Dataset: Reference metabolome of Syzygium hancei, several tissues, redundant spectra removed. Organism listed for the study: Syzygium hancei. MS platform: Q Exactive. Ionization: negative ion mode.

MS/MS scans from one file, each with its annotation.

add_spectrum(spectrumId="F1", charge="1-", collisionEnergy=27.5, precursorMz=333.2074, mzs=[65.0033, 95.0140, 97.0296, 124.0169, 137.0246, 139.0402, 151.0040, 152.0118, 165.0195, 166.0248, 177.0195, 191.0351, 205.0506, 333.2072], intensities=[77, 24, 50, 83, 102, 92, 27, 44, 392, 24, 397, 41, 63, 999], annotation=["C4HO-", "C5H3O2-", "C5H5O2-", "C6H4O3-•", "C7H5O3- (C13H24O lost)", "C7H7O3- (C13H22O lost)", "", "C7H4O4-•", "C8H5O4- (C12H24 lost)", "", "C9H5O4- (C11H24 lost)", "C10H7O4- (C10H22 lost)", "C11H9O4- (C9H20 lost)", "C20H29O4- (precursor)"])
ID: Tentative composition C20H29O4-. (p = 0.89)

add_spectrum(spectrumId="F2", charge="1-", collisionEnergy=27.5, precursorMz=333.2438, mzs=[65.0033, 81.0346, 95.0503, 97.0660, 107.0139, 125.0245, 151.0038, 235.2067, 249.1855, 289.2179, 289.2534, 290.2568, 314.9785, 333.2437], intensities=[33, 160, 40, 44, 37, 45, 51, 47, 30, 159, 999, 105, 32, 534], annotation=["", "C5H5O-", "C6H7O-", "C6H9O-", "", "C6H5O3-", "", "C16H27O- (C5H6O2 lost)", "", "C19H29O2- (C2H4O lost)", "C20H33O- (CO2 lost)", "", "", "C21H33O3- (precursor)"])
ID: C21H33O3-; most likely C21H34O3 as [M-H]-. No structure assigned. (p = 0.98).
Candidates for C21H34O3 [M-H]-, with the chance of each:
  CCCC(C)CC(C)CC(C)C=C(C)c1oc(=O)c(C)c(O)c1C (0.17)
  3-[(Z)-hexadec-7-enyl]-4-methylfuran-2,5-dione, CCCCCCCCC=CCCCCCCC1=C(C)C(=O)OC1=O (0.09)
  Dictyopyrone B, CC=CCCCCCCCCCCC(=O)C1=C(C)CC(C)OC1=O (0.09)
  something else (0.65)

add_spectrum(spectrumId="F3", charge="1-", collisionEnergy=27.5, precursorMz=335.0408, mzs=[96.9602, 111.0088, 139.0039, 140.0116, 168.0065, 183.0299, 184.0332], intensities=[44, 22, 21, 32, 56, 999, 47], annotation=["", "", "", "", "", "C8H7O5- (C7H4O4 lost)", ""])
ID: Composition C15H11O9-; not identified further. (p = 1.00)

add_spectrum(spectrumId="F4", charge="1-", collisionEnergy=27.5, precursorMz=335.1169, mzs=[59.0138, 79.9575, 96.9602, 255.1602, 273.1172, 335.1170], intensities=[173, 29, 999, 101, 31, 525], annotation=["C2H3O2-", "", "HO4S-", "C14H23O4- (SO3 lost)", "", "C14H23O7S- (precursor)"])
ID: Composition C14H23O7S-; not identified further. (p = 1.00)

add_spectrum(spectrumId="F5", charge="1-", collisionEnergy=27.5, precursorMz=335.1173, mzs=[59.0139, 73.0296, 79.9574, 96.9602, 181.1234, 255.1602, 335.1171], intensities=[20, 48, 28, 999, 49, 127, 610], annotation=["", "C3H5O2-", "", "HO4S-", "C11H17O2- (C3H6O5S lost)", "C14H23O4- (SO3 lost)", "C14H23O7S- (precursor)"])
ID: Composition C14H23O7S-; not identified further. (p = 1.00)

add_spectrum(spectrumId="F6", charge="1-", collisionEnergy=27.5, precursorMz=335.1347, mzs=[58.0058, 59.0138, 71.0139, 72.9930, 85.0296, 89.0245, 95.0138, 96.9601, 101.0245, 113.0246, 119.0351, 155.0715, 173.0822, 335.1349], intensities=[44, 705, 480, 56, 130, 437, 38, 52, 327, 171, 247, 47, 53, 999], annotation=["", "C2H3O2-", "C3H3O2-", "C2HO3-", "C4H5O2-", "C3H5O3-", "C5H3O2-", "", "C4H5O3-", "C5H5O3-", "C4H7O4-", "C8H11O3- (C6H12O6 lost)", "C8H13O4- (C6H10O5 lost)", "C14H23O9- (precursor)"])
ID: C14H23O9-; most likely C14H24O9 as [M-H]-. No structure assigned. (p = 0.99)

add_spectrum(spectrumId="F7", charge="1-", collisionEnergy=27.5, precursorMz=335.1501, mzs=[57.0346, 59.0138, 81.0346, 109.0660, 111.0452, 125.0246, 153.0559, 219.1390, 231.1390, 275.1289, 276.1332, 291.1609, 293.1403, 335.1498], intensities=[41, 469, 151, 40, 37, 80, 135, 39, 154, 251, 30, 139, 53, 999], annotation=["C3H5O-", "C2H3O2-", "C5H5O-", "C7H9O-", "C6H7O2-", "C6H5O3-", "C8H9O3- (C10H14O3 lost)", "C14H19O2- (C4H4O4 lost)", "C15H19O2- (C3H4O4 lost)", "C16H19O4- (C2H4O2 lost)", "", "C17H23O4- (CO2 lost)", "C16H21O5- (C2H2O lost)", "C18H23O6- (precursor)"])
ID: Composition C18H23O6-; not identified further. (p = 1.00)

add_spectrum(spectrumId="F8", charge="1-", collisionEnergy=27.5, precursorMz=335.1502, mzs=[59.0139, 124.0167, 139.0402, 152.0116, 165.0194, 166.0273, 179.0351, 193.0506, 219.0666, 261.1132, 275.1291, 276.1321, 293.1394, 335.1503], intensities=[159, 288, 162, 397, 87, 73, 192, 87, 33, 92, 434, 44, 80, 999], annotation=["C2H3O2-", "C6H4O3-•", "C7H7O3- (C11H16O3 lost)", "C7H4O4-•", "C8H5O4- (C10H18O2 lost)", "C8H6O4-•", "C9H7O4- (C9H16O2 lost)", "C10H9O4- (C8H14O2 lost)", "C12H11O4- (C6H12O2 lost)", "C15H17O4- (C3H6O2 lost)", "C16H19O4- (C2H4O2 lost)", "", "C16H21O5- (C2H2O lost)", "C18H23O6- (precursor)"])
ID: Composition C18H23O6-; not identified further. (p = 1.00)

add_spectrum(spectrumId="F9", charge="1-", collisionEnergy=27.5, precursorMz=335.1536, mzs=[79.9572, 96.9602, 255.1970, 335.1535], intensities=[24, 999, 29, 729], annotation=["", "HO4S-", "", "C15H27O6S- (precursor)"])
ID: Composition C15H27O6S-; not identified further. Likely class: Prenol lipids. (p = 0.94)

add_spectrum(spectrumId="F10", charge="1-", collisionEnergy=27.5, precursorMz=335.1865, mzs=[71.0502, 97.0296, 139.0402, 140.0436, 195.1391, 335.1865], intensities=[140, 75, 999, 37, 62, 102], annotation=["C4H7O-", "C5H5O2-", "C7H7O3- (C12H20O2 lost)", "", "C12H19O2- (C7H8O3 lost)", "C19H27O5- (precursor)"])
ID: Composition C19H27O5-; not identified further. (p = 0.99)

add_spectrum(spectrumId="F11", charge="1-", collisionEnergy=27.5, precursorMz=335.1865, mzs=[65.0033, 89.0033, 97.0296, 121.0297, 124.0167, 137.0244, 139.0402, 140.0436, 152.0117, 165.0193, 166.0245, 177.0194, 205.0505, 335.1864], intensities=[108, 26, 83, 57, 252, 90, 791, 34, 63, 430, 29, 232, 103, 999], annotation=["C4HO-", "", "C5H5O2-", "C7H5O2-", "C6H4O3-•", "C7H5O3- (C12H22O2 lost)", "C7H7O3- (C12H20O2 lost)", "", "", "C8H5O4- (C11H22O lost)", "", "C9H5O4- (C10H22O lost)", "C11H9O4- (C8H18O lost)", "C19H27O5- (precursor)"])
ID: Composition C19H27O5-; not identified further. (p = 0.99)

add_spectrum(spectrumId="F12", charge="1-", collisionEnergy=27.5, precursorMz=335.2229, mzs=[59.0138, 83.0503, 124.0166, 137.0972, 139.0402, 165.0193, 177.0194, 177.1286, 178.1318, 179.1078, 249.2224, 291.2325, 293.2126, 335.2231], intensities=[112, 39, 102, 214, 293, 147, 86, 687, 48, 58, 35, 99, 37, 999], annotation=["C2H3O2-", "C5H7O-", "C6H4O3-•", "C9H13O- (C11H18O3 lost)", "C7H7O3- (C13H24O lost)", "C8H5O4- (C12H26 lost)", "", "C12H17O- (C8H14O3 lost)", "", "C11H15O2- (C9H16O2 lost)", "C17H29O- (C3H2O3 lost)", "", "C18H29O3- (C2H2O lost)", "C20H31O4- (precursor)"])
ID: C20H31O4-; most likely C20H32O4 as [M-H]-. No structure assigned. (p = 0.95)

add_spectrum(spectrumId="F13", charge="1-", collisionEnergy=27.5, precursorMz=335.2230, mzs=[79.0191, 85.0660, 97.0297, 109.0660, 111.0453, 135.0453, 153.0559, 179.0352, 223.1707, 235.2068, 291.2333, 292.2369, 317.2127, 335.2230], intensities=[35, 55, 23, 73, 68, 27, 271, 19, 35, 44, 176, 17, 14, 999], annotation=["C5H3O-", "C5H9O-", "C5H5O2-", "C7H9O-", "C6H7O2-", "C8H7O2-", "C8H9O3- (C12H22O lost)", "C9H7O4- (C11H24 lost)", "C14H23O2- (C6H8O2 lost)", "C16H27O- (C4H4O3 lost)", "C19H31O2- (CO2 lost)", "", "C20H29O3- (H2O lost)", "C20H31O4- (precursor)"])
ID: C20H31O4-; most likely C20H32O4 as [M-H]-. No structure assigned. (p = 0.99).
Candidates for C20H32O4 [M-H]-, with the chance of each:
  CCCCCCCCCCCC(=O)c1c(O)c(C)c(O)c(C)c1O (in silico) (0.21)
  something else (0.79)

add_spectrum(spectrumId="F14", charge="1-", collisionEnergy=27.5, precursorMz=337.0390, mzs=[79.9572, 96.9601, 106.0426, 107.0504, 133.0296, 211.0763, 213.0922, 239.0714, 240.0751, 257.0819, 258.0858, 319.0281, 320.0307, 337.0391], intensities=[44, 55, 52, 110, 999, 210, 205, 826, 73, 831, 75, 440, 48, 469], annotation=["", "HO4S-", "", "C7H7O-", "C8H5O2-", "C14H11O2- (CH2O5S lost)", "C14H13O2- (CO5S lost)", "C15H11O3- (H2O4S lost)", "", "C15H13O4- (SO3 lost)", "", "C15H11O6S- (H2O lost)", "", "C15H13O7S- (precursor)"])
ID: C15H13O7S-; most likely C15H14O7S as [M-H]-. No structure assigned. (p = 0.99)

add_spectrum(spectrumId="F15", charge="1-", collisionEnergy=27.5, precursorMz=337.0778, mzs=[59.0139, 68.9983, 71.0139, 85.0296, 99.0090, 111.0091, 113.0247, 113.9960, 115.0041, 157.0143, 174.0171, 205.0508, 277.0568, 337.0777], intensities=[30, 32, 28, 55, 60, 30, 69, 192, 71, 43, 177, 36, 211, 999], annotation=["C2H3O2-", "C3HO2-", "C3H3O2-", "C4H5O2-", "C4H3O3-", "C5H3O3-", "C5H5O3-", "C4H2O4-•", "C4H3O4-", "C6H5O5- (C6H12O6 lost)", "C6H6O6-•", "", "C10H13O9- (C2H4O2 lost)", "C12H17O11- (precursor)"])
ID: Level 3: C12H18O11 | [M-H]- | ascorbyl glucoside or isomer | O=C1OC(C(O)CO)C(O)=C1OC1OC(CO)C(O)C(O)C1O

add_spectrum(spectrumId="F16", charge="1-", collisionEnergy=27.5, precursorMz=337.0780, mzs=[113.0245, 113.9960, 133.0661, 151.0403, 161.0609, 163.0403, 174.0171, 177.0558, 187.0403, 193.0143, 205.0507, 249.0406, 277.0567, 337.0777], intensities=[103, 183, 130, 122, 204, 294, 183, 101, 138, 324, 493, 365, 216, 999], annotation=["C5H5O3-", "C4H2O4-•", "C9H9O-", "C8H7O3- (C4H10O8 lost)", "C10H9O2- (C2H8O9 lost)", "C9H7O3- (C3H10O8 lost)", "C6H6O6-•", "C10H9O3- (C2H8O8 lost)", "C11H7O3- (CH10O8 lost)", "C9H5O5- (C3H12O6 lost)", "C11H9O4- (CH8O7 lost)", "", "C10H13O9- (C2H4O2 lost)", "C12H17O11- (precursor)"])
ID: Composition C12H17O11-; not identified further. (p = 1.00)

add_spectrum(spectrumId="F17", charge="1-", collisionEnergy=27.5, precursorMz=337.0931, mzs=[59.0138, 85.0296, 93.0347, 119.0502, 127.0401, 163.0402, 173.0453, 175.0276, 176.0354, 191.0562, 192.0596, 337.0942], intensities=[20, 65, 56, 23, 20, 25, 23, 61, 92, 999, 56, 24], annotation=["", "", "C6H5O-", "", "", "C9H7O3- (C7H10O5 lost)", "C7H9O5- (C9H8O3 lost)", "", "", "C7H11O6- (C9H6O2 lost)", "", "C16H17O8- (precursor)"])
ID: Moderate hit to 1,3,4-trihydroxy-5-[(E)-3-(4-hydroxyphenyl)prop-2-enoyl]oxycyclohexane-1-carboxylic acid, O=C(C=Cc1ccc(O)cc1)OC1CC(O)(C(=O)O)CC(O)C1O; C16H18O8 as [M-H]-. The formula is firmer than the structure.

add_spectrum(spectrumId="F18", charge="1-", collisionEnergy=27.5, precursorMz=337.1144, mzs=[59.0139, 71.0139, 85.0297, 89.0245, 101.0246, 113.0246, 115.0404, 117.0560, 163.0399, 193.0141, 205.0507, 249.0412, 277.0927, 337.1147], intensities=[999, 388, 186, 303, 342, 161, 145, 142, 107, 138, 199, 158, 147, 392], annotation=["C2H3O2-", "C3H3O2-", "C4H5O2-", "C3H5O3-", "C4H5O3-", "C5H5O3-", "C5H7O3-", "C5H9O3-", "C9H7O3- (C4H14O7 lost)", "", "C11H9O4- (C2H12O6 lost)", "C12H9O6- (CH12O4 lost)", "C11H17O8- (C2H4O2 lost)", "C13H21O10- (precursor)"])
ID: Composition C13H21O10-; not identified further. (p = 0.97)

add_spectrum(spectrumId="F19", charge="1-", collisionEnergy=27.5, precursorMz=337.1658, mzs=[59.0138, 124.0167, 138.0324, 152.0116, 153.0558, 165.0193, 166.0272, 179.0350, 193.0506, 263.1286, 277.1446, 295.1553, 322.1419, 337.1657], intensities=[76, 77, 119, 108, 71, 71, 216, 52, 67, 40, 81, 84, 58, 999], annotation=["C2H3O2-", "C6H4O3-•", "C7H6O3-•", "C7H4O4-•", "C8H9O3- (C10H16O3 lost)", "C8H5O4- (C10H20O2 lost)", "C8H6O4-•", "C9H7O4- (C9H18O2 lost)", "C10H9O4- (C8H16O2 lost)", "C15H19O4- (C3H6O2 lost)", "C16H21O4- (C2H4O2 lost)", "C16H23O5- (C2H2O lost)", "C17H22O6-•", "C18H25O6- (precursor)"])
ID: Composition C18H25O6-; not identified further. (p = 1.00)

add_spectrum(spectrumId="F20", charge="1-", collisionEnergy=27.5, precursorMz=337.1658, mzs=[111.0453, 113.0247, 137.0246, 139.0404, 155.0354, 165.0195, 166.0273, 179.0352, 180.0429, 193.0511, 291.1606, 295.1555, 319.1553, 337.1653], intensities=[154, 216, 163, 343, 171, 274, 195, 170, 818, 159, 227, 222, 929, 999], annotation=["C6H7O2-", "C5H5O3-", "C7H5O3-", "C7H7O3- (C11H18O3 lost)", "C7H7O4- (C11H18O2 lost)", "C8H5O4- (C10H20O2 lost)", "C8H6O4-•", "C9H7O4- (C9H18O2 lost)", "C9H8O4-•", "C10H9O4- (C8H16O2 lost)", "C17H23O4- (CH2O2 lost)", "C16H23O5- (C2H2O lost)", "C18H23O5- (H2O lost)", "C18H25O6- (precursor)"])
ID: Composition C18H25O6-; not identified further. (p = 1.00)

add_spectrum(spectrumId="F21", charge="1-", collisionEnergy=27.5, precursorMz=337.2021, mzs=[124.0167, 125.0257, 139.0402, 140.0434, 152.0116, 153.0201, 165.0194, 166.0271, 179.0352, 337.2021], intensities=[419, 30, 999, 38, 183, 49, 20, 46, 56, 775], annotation=["C6H4O3-•", "", "C7H7O3- (C12H22O2 lost)", "", "C7H4O4-•", "C7H5O4- (C12H24O lost)", "", "", "C9H7O4- (C10H22O lost)", "C19H29O5- (precursor)"])
ID: C19H29O5-; most likely C19H30O5 as [M-H]-. No structure assigned. (p = 0.97)

add_spectrum(spectrumId="F22", charge="1-", collisionEnergy=27.5, precursorMz=337.2022, mzs=[124.0167, 139.0402, 140.0435, 163.0401, 166.0274, 181.0510, 337.2016], intensities=[305, 999, 44, 25, 31, 32, 140], annotation=["C6H4O3-•", "C7H7O3- (C12H22O2 lost)", "", "", "", "", "C19H29O5- (precursor)"])
ID: Composition C19H29O5-; not identified further. (p = 1.00)

add_spectrum(spectrumId="F23", charge="1-", collisionEnergy=27.5, precursorMz=338.0883, mzs=[59.0138, 92.0506, 120.0454, 146.0249, 147.0329, 148.0405, 175.0274, 176.0352, 177.0386, 191.0562, 192.0594, 338.0881], intensities=[24, 37, 24, 51, 22, 39, 574, 999, 41, 47, 35, 501], annotation=["", "", "", "", "", "", "C9H5NO3-•", "C9H6NO3- (C6H10O5 lost)", "", "C7H11O6- (C8H5NO2 lost)", "", "C15H16NO8- (precursor)"])
ID: C15H16NO8-; most likely C15H17NO8 as [M-H]-. No structure assigned. (p = 0.99).
Candidates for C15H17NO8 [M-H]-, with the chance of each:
  O=c1[nH]c2ccccc2c(O)c1OC1OC(CO)C(O)C(O)C1O (in silico) (0.09)
  O=c1[nH]c2ccccc2c(OC2OC(CO)C(O)C(O)C2O)c1O (0.08)
  something else (0.83)

add_spectrum(spectrumId="F24", charge="1-", collisionEnergy=27.5, precursorMz=338.0883, mzs=[59.0139, 92.0507, 120.0456, 146.0246, 148.0406, 175.0275, 176.0353, 177.0388, 338.0884], intensities=[28, 34, 29, 20, 30, 216, 999, 50, 222], annotation=["", "", "", "", "", "C9H5NO3-•", "C9H6NO3- (C6H10O5 lost)", "", "C15H16NO8- (precursor)"])
ID: C15H16NO8-; most likely C15H17NO8 as [M-H]-. No structure assigned. (p = 0.99).
Candidates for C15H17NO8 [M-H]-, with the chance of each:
  O=c1[nH]c2ccccc2c(O)c1OC1OC(CO)C(O)C(O)C1O (in silico) (0.09)
  O=c1[nH]c2ccccc2c(OC2OC(CO)C(O)C(O)C2O)c1O (0.08)
  something else (0.83)

add_spectrum(spectrumId="F25", charge="1-", collisionEnergy=27.5, precursorMz=339.1448, mzs=[57.0345, 71.0503, 81.0347, 85.0295, 95.0504, 99.0453, 123.0453, 125.0245, 235.1339, 239.1290, 277.1448, 279.1237, 321.1345, 322.1411], intensities=[93, 111, 104, 628, 84, 115, 364, 370, 266, 120, 207, 999, 94, 95], annotation=["C3H5O-", "C4H7O-", "C5H5O-", "C4H5O2-", "C6H7O-", "C5H7O2-", "C7H7O2-", "C6H5O3-", "C14H19O3- (C3H4O4 lost)", "C13H19O4- (C4H4O3 lost)", "C16H21O4- (CH2O3 lost)", "C15H19O5- (C2H4O2 lost)", "C17H21O6- (H2O lost)", ""])
ID: Composition C17H23O7-; not identified further. (p = 0.98)

add_spectrum(spectrumId="F26", charge="1-", collisionEnergy=27.5, precursorMz=339.1451, mzs=[59.0139, 71.0503, 99.0455, 109.0297, 127.0403, 151.0401, 219.1042, 261.1135, 279.1240, 283.1187, 293.1398, 321.1347, 322.1373, 339.1449], intensities=[389, 64, 46, 48, 87, 42, 34, 116, 56, 60, 72, 317, 42, 999], annotation=["C2H3O2-", "C4H7O-", "C5H7O2-", "C6H5O2-", "C6H7O3-", "C8H7O3- (C9H16O4 lost)", "", "C15H17O4- (C2H6O3 lost)", "C15H19O5- (C2H4O2 lost)", "C14H19O6- (C3H4O lost)", "C16H21O5- (CH2O2 lost)", "C17H21O6- (H2O lost)", "", "C17H23O7- (precursor)"])
ID: Composition C17H23O7-; not identified further. (p = 0.99)

add_spectrum(spectrumId="F27", charge="1-", collisionEnergy=27.5, precursorMz=339.1662, mzs=[59.0138, 71.0139, 73.0294, 85.0294, 89.0245, 96.9602, 101.0246, 113.0246, 160.0408, 161.0456, 176.0354, 177.0192, 177.0383, 279.1449], intensities=[999, 136, 40, 60, 55, 226, 124, 68, 77, 99, 67, 160, 81, 234], annotation=["C2H3O2-", "C3H3O2-", "C3H5O2-", "C4H5O2-", "C3H5O3-", "", "C4H5O3-", "C5H5O3-", "", "C6H9O5- (C8H18O4 lost)", "", "C9H5O4- (C5H22O5 lost)", "", "C12H23O7- (C2H4O2 lost)"])
ID: Composition C14H27O9-; not identified further. (p = 1.00)

add_spectrum(spectrumId="F28", charge="1-", collisionEnergy=27.5, precursorMz=339.1662, mzs=[59.0138, 71.0139, 73.0294, 85.0294, 89.0245, 96.9602, 101.0246, 113.0246, 160.0408, 161.0456, 176.0354, 177.0192, 177.0383, 279.1449], intensities=[999, 136, 40, 60, 55, 226, 124, 68, 77, 99, 67, 160, 81, 234], annotation=["C2H3O2-", "C3H3O2-", "C3H5O2-", "C4H5O2-", "C3H5O3-", "", "C4H5O3-", "C5H5O3-", "", "C6H9O5- (C8H18O4 lost)", "", "C9H5O4- (C5H22O5 lost)", "", "C12H23O7- (C2H4O2 lost)"])
ID: Composition C14H27O9-; not identified further. (p = 1.00)

add_spectrum(spectrumId="F29", charge="1-", collisionEnergy=27.5, precursorMz=341.0433, mzs=[59.0138, 71.0139, 85.0296, 89.0245, 96.9601, 101.0246, 113.0246, 119.0351, 125.0246, 135.0453, 137.0245, 179.0348, 179.0559, 305.0668], intensities=[999, 755, 141, 912, 336, 381, 315, 294, 490, 315, 150, 392, 366, 611], annotation=["C2H3O2-", "C3H3O2-", "C4H5O2-", "C3H5O3-", "", "C4H5O3-", "C5H5O3-", "C4H7O4-", "C6H5O3-", "C8H7O2-", "C7H5O3-", "C9H7O4- (C6H7ClO3 lost)", "", "C15H13O7- (HCl lost)"])
ID: C15H14ClO7-; most likely C15H14O7 as [M+Cl]-. No structure assigned. (p = 0.97).
Candidates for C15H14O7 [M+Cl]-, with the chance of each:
  Epigallocatechin, Oc1cc(O)c2c(c1)OC(c1cc(O)c(O)c(O)c1)C(O)C2 (0.20)
  2-(3,4-dihydroxyphenyl)-2,4-dihydrochromene-3,3,5,7-tetrol, Oc1cc(O)c2c(c1)OC(c1ccc(O)c(O)c1)C(O)(O)C2 (0.06)
  Oc1cc(O)c(C2Oc3cc(O)cc(O)c3CC2O)c(O)c1 (0.04)
  1,3-bis(2,4,6-trihydroxyphenyl)propan-2-one, O=C(Cc1c(O)cc(O)cc1O)Cc1c(O)cc(O)cc1O (0.03)
  something else (0.67)

add_spectrum(spectrumId="F30", charge="1-", collisionEnergy=27.5, precursorMz=341.1394, mzs=[57.0345, 81.0346, 83.0139, 123.0454, 125.0245, 126.0279, 167.0351, 215.1078], intensities=[120, 33, 83, 79, 999, 34, 104, 28], annotation=["C3H5O-", "", "C4H3O2-", "C7H7O2-", "C6H5O3-", "", "C8H7O4- (C12H14O lost)", ""])
ID: C20H21O5-; most likely C20H22O5 as [M-H]-. No structure assigned. (p = 0.99).
Candidates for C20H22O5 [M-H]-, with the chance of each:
  CC(C)=CCc1cc(CCC(=O)c2c(O)cc(O)cc2O)ccc1O (in silico) (0.21)
  something else (0.79)

add_spectrum(spectrumId="F31", charge="1-", collisionEnergy=27.5, precursorMz=341.1758, mzs=[71.0503, 79.0189, 95.0503, 97.0297, 137.0609, 139.0403, 165.0191, 166.0271, 180.0429, 181.0506, 193.0506, 194.0583, 297.1874, 341.1757], intensities=[45, 38, 171, 35, 66, 174, 51, 103, 46, 32, 89, 34, 46, 999], annotation=["C4H7O-", "C5H3O-", "C6H7O-", "C5H5O2-", "C8H9O2-", "C7H7O3-", "C8H5O4- (C13H20 lost)", "C8H6O4-•", "C9H8O4-•", "C9H9O4- (C12H16 lost)", "C10H9O4- (C11H16 lost)", "C10H10O4-•", "C20H25O2- (CO2 lost)", "C21H25O4- (precursor)"])
ID: C21H25O4-; most likely C21H26O4 as [M-H]-. No structure assigned. (p = 0.98)

add_spectrum(spectrumId="F32", charge="1-", collisionEnergy=27.5, precursorMz=341.1758, mzs=[65.0032, 95.0140, 124.0168, 137.0247, 139.0402, 151.0038, 152.0117, 165.0194, 166.0271, 179.0350, 180.0400, 181.0508, 193.0508, 341.1758], intensities=[31, 48, 175, 87, 149, 70, 133, 269, 83, 363, 32, 78, 77, 999], annotation=["C4HO-", "C5H3O2-", "C6H4O3-•", "C7H5O3-", "C7H7O3-", "", "C7H4O4-•", "C8H5O4- (C13H20 lost)", "C8H6O4-•", "C9H7O4- (C12H18 lost)", "", "C9H9O4- (C12H16 lost)", "C10H9O4- (C11H16 lost)", "C21H25O4- (precursor)"])
ID: C21H25O4-; most likely C21H26O4 as [M-H]-. No structure assigned. (p = 0.99)

add_spectrum(spectrumId="F33", charge="1-", collisionEnergy=27.5, precursorMz=341.2485, mzs=[81.0347, 108.0217, 122.0375, 123.0457, 135.0453, 137.0246, 149.0608, 163.0768, 177.0917, 185.0082, 191.1077, 299.2383, 339.2328, 341.2484], intensities=[34, 7, 76, 20, 134, 10, 50, 8, 8, 14, 12, 15, 16, 999], annotation=["C5H5O-", "", "C7H6O2-•", "C7H7O2-", "C8H7O2-", "", "C9H9O2- (C14H24 lost)", "C10H11O2- (C13H22 lost)", "C11H13O2- (C12H20 lost)", "", "C12H15O2- (C11H18 lost)", "C21H31O- (C2H2O lost)", "", "C23H33O2- (precursor)"])
ID: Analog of 5-(8,11,14-pentadecatrienyl)resorcinol (C=CCC=CCC=CCCCCCCCc1cc(O)cc(O)c1); mass difference +28.0313, +C2H4. 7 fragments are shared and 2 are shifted. That gives C23H34O2 ([M-H]-). Suggests C2H4 more (chain two carbons longer, or two methyls). The link is tentative.
